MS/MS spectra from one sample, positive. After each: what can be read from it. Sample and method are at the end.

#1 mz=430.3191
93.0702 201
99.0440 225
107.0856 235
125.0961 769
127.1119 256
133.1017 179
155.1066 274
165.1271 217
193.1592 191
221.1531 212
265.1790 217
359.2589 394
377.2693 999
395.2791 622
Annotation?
Likely formula C23H40O6 ([M+NH4]+, ion C23H44NO6+). Observed at 4.5 min.
Assigned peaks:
- 93.0702 = C7H9+
- 99.0440 = C5H7O2+
- 107.0856 = C8H11+
- 127.1119 = C8H15O+
- 133.1017 = C10H13+
- 155.1066 = C9H15O2+
- 165.1271 = C11H17O+
- 193.1592 = C13H21O+
- 221.1531 = C14H21O2+
- 359.2589 = C23H35O3+
- 377.2693 = C23H37O4+
- 395.2791 = C23H39O5+

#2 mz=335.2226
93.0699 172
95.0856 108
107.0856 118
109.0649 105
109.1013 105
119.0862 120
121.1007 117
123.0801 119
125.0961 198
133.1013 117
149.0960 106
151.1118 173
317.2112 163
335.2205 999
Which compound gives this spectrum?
Ion formula C20H31O4+; adduct and structure open. Observed at 4.5 min.
Assigned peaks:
- 93.0699 = C7H9+
- 95.0856 = C7H11+
- 107.0856 = C8H11+
- 109.0649 = C7H9O+
- 109.1013 = C8H13+
- 119.0862 = C9H11+
- 123.0801 = C8H11O+
- 133.1013 = C10H13+
- 149.0960 = C10H13O+
- 151.1118 = C10H15O+
- 317.2112 = C20H29O3+
- 335.2205 = C20H31O4+ (precursor)

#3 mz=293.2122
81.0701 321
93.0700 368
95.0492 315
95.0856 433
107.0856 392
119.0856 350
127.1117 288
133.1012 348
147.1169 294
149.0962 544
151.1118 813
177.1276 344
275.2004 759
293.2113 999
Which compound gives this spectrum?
Ion formula C18H29O3+; adduct and structure open. Likely class: Fatty Acyls. Observed at 4.5 min.
Assigned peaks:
- 81.0701 = C6H9+
- 93.0700 = C7H9+
- 95.0492 = C6H7O+
- 95.0856 = C7H11+
- 107.0856 = C8H11+
- 119.0856 = C9H11+
- 127.1117 = C8H15O+
- 133.1012 = C10H13+
- 147.1169 = C11H15+
- 149.0962 = C10H13O+
- 151.1118 = C10H15O+
- 177.1276 = C12H17O+
- 275.2004 = C18H27O2+
- 293.2113 = C18H29O3+ (precursor)

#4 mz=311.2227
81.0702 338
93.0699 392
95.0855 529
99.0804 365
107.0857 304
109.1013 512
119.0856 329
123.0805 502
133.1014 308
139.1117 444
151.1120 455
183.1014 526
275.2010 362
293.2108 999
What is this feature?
Ion formula C18H31O4+; adduct and structure open. Likely class: Fatty Acyls. Observed at 4.6 min.
Assigned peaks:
- 81.0702 = C6H9+
- 93.0699 = C7H9+
- 95.0855 = C7H11+
- 99.0804 = C6H11O+
- 107.0857 = C8H11+
- 109.1013 = C8H13+
- 119.0856 = C9H11+
- 123.0805 = C8H11O+
- 133.1014 = C10H13+
- 139.1117 = C9H15O+
- 151.1120 = C10H15O+
- 183.1014 = C10H15O3+
- 275.2010 = C18H27O2+
- 293.2108 = C18H29O3+

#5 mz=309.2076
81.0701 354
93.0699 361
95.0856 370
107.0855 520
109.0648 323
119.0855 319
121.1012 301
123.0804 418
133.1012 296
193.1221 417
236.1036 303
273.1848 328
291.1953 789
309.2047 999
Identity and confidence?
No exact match. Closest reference: FA 18:3;O2 ([M+H-H2O]+ 293.2111), shifted by +15.9949 (+O). Ion formula C18H29O4+. Most simply an extra oxygen (hydroxylated or oxidized form), position undetermined. Treat the relationship as a lead only. Observed at 4.6 min.
Assigned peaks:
- 81.0701 = C6H9+
- 93.0699 = C7H9+
- 95.0856 = C7H11+
- 107.0855 = C8H11+
- 109.0648 = C7H9O+
- 119.0855 = C9H11+
- 123.0804 = C8H11O+
- 133.1012 = C10H13+
- 193.1221 = C12H17O2+
- 291.1953 = C18H27O3+
- 309.2047 = C18H29O4+ (precursor)

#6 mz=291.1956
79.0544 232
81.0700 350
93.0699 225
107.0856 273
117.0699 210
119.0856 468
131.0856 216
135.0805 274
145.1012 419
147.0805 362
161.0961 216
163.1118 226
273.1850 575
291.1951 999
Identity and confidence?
Ion formula C18H27O3+; adduct and structure open. Observed at 4.6 min.
Assigned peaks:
- 79.0544 = C6H7+
- 81.0700 = C6H9+
- 93.0699 = C7H9+
- 107.0856 = C8H11+
- 117.0699 = C9H9+
- 119.0856 = C9H11+
- 131.0856 = C10H11+
- 135.0805 = C9H11O+
- 145.1012 = C11H13+
- 147.0805 = C10H11O+
- 161.0961 = C11H13O+
- 163.1118 = C11H15O+
- 273.1850 = C18H25O2+
- 291.1951 = C18H27O3+ (precursor)

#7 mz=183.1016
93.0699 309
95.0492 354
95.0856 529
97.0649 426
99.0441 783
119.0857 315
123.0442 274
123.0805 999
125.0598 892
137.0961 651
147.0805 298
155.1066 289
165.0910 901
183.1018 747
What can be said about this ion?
Ion formula C10H15O3+; adduct and structure open. Possibly an in-source product of scan 4. Observed at 4.6 min.
Assigned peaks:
- 93.0699 = C7H9+
- 95.0492 = C6H7O+
- 95.0856 = C7H11+
- 97.0649 = C6H9O+
- 99.0441 = C5H7O2+
- 119.0857 = C9H11+
- 123.0442 = C7H7O2+
- 123.0805 = C8H11O+
- 125.0598 = C7H9O2+
- 137.0961 = C9H13O+
- 147.0805 = C10H11O+
- 155.1066 = C9H15O2+
- 165.0910 = C10H13O2+
- 183.1018 = C10H15O3+ (precursor)

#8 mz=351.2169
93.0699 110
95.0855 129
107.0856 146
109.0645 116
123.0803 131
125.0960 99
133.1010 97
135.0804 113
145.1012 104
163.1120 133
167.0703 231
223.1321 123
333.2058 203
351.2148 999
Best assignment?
Tentative composition C20H31O5+. Observed at 4.6 min.
Assigned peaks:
- 93.0699 = C7H9+
- 95.0855 = C7H11+
- 107.0856 = C8H11+
- 109.0645 = C7H9O+
- 123.0803 = C8H11O+
- 133.1010 = C10H13+
- 135.0804 = C9H11O+
- 145.1012 = C11H13+
- 163.1120 = C11H15O+
- 167.0703 = C9H11O3+
- 223.1321 = C13H19O3+
- 333.2058 = C20H29O4+
- 351.2148 = C20H31O5+ (precursor)

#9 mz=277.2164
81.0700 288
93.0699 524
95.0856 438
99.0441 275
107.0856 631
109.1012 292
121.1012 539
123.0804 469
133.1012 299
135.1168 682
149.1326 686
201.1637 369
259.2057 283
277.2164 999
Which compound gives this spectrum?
Ion formula C18H29O2+; adduct and structure open. Observed at 4.7 min.
Assigned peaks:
- 81.0700 = C6H9+
- 93.0699 = C7H9+
- 95.0856 = C7H11+
- 99.0441 = C5H7O2+
- 107.0856 = C8H11+
- 109.1012 = C8H13+
- 123.0804 = C8H11O+
- 133.1012 = C10H13+
- 135.1168 = C10H15+
- 149.1326 = C11H17+
- 201.1637 = C15H21+
- 259.2057 = C18H27O+
- 277.2164 = C18H29O2+ (precursor)

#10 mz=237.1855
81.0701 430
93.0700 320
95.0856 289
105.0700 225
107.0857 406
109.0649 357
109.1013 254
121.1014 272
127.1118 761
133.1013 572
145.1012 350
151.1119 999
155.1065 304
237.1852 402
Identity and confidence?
Ion formula C15H25O2+; adduct and structure open. Observed at 4.7 min.
Assigned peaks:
- 81.0701 = C6H9+
- 93.0700 = C7H9+
- 95.0856 = C7H11+
- 105.0700 = C8H9+
- 107.0857 = C8H11+
- 109.0649 = C7H9O+
- 109.1013 = C8H13+
- 127.1118 = C8H15O+
- 133.1013 = C10H13+
- 151.1119 = C10H15O+
- 155.1065 = C9H15O2+
- 237.1852 = C15H25O2+ (precursor)

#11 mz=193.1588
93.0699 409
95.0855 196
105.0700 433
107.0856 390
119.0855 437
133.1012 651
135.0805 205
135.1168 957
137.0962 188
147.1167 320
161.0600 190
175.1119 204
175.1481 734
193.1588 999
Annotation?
Ion formula C13H21O+; adduct and structure open. Observed at 4.7 min.
Assigned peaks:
- 93.0699 = C7H9+
- 95.0855 = C7H11+
- 105.0700 = C8H9+
- 107.0856 = C8H11+
- 119.0855 = C9H11+
- 133.1012 = C10H13+
- 135.0805 = C9H11O+
- 135.1168 = C10H15+
- 137.0962 = C9H13O+
- 147.1167 = C11H15+
- 175.1481 = C13H19+
- 193.1588 = C13H21O+ (precursor)

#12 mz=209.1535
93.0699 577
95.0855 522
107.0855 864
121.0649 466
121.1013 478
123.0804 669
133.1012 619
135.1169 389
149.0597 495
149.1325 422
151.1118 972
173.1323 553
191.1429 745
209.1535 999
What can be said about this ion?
Ion formula C13H21O2+; adduct and structure open. Observed at 4.7 min.
Assigned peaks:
- 93.0699 = C7H9+
- 95.0855 = C7H11+
- 107.0855 = C8H11+
- 121.0649 = C8H9O+
- 123.0804 = C8H11O+
- 133.1012 = C10H13+
- 135.1169 = C10H15+
- 149.1325 = C11H17+
- 151.1118 = C10H15O+
- 173.1323 = C13H17+
- 191.1429 = C13H19O+
- 209.1535 = C13H21O2+ (precursor)

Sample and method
Species named by the depositors: Homo sapiens
Mass spectrometer: Q Exactive
Study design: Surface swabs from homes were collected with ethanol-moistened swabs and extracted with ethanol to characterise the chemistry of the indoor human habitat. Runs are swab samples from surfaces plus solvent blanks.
Setting: house
Extract: ethanol
Material: surface swab
Data set: Homechem LCMS data
Repository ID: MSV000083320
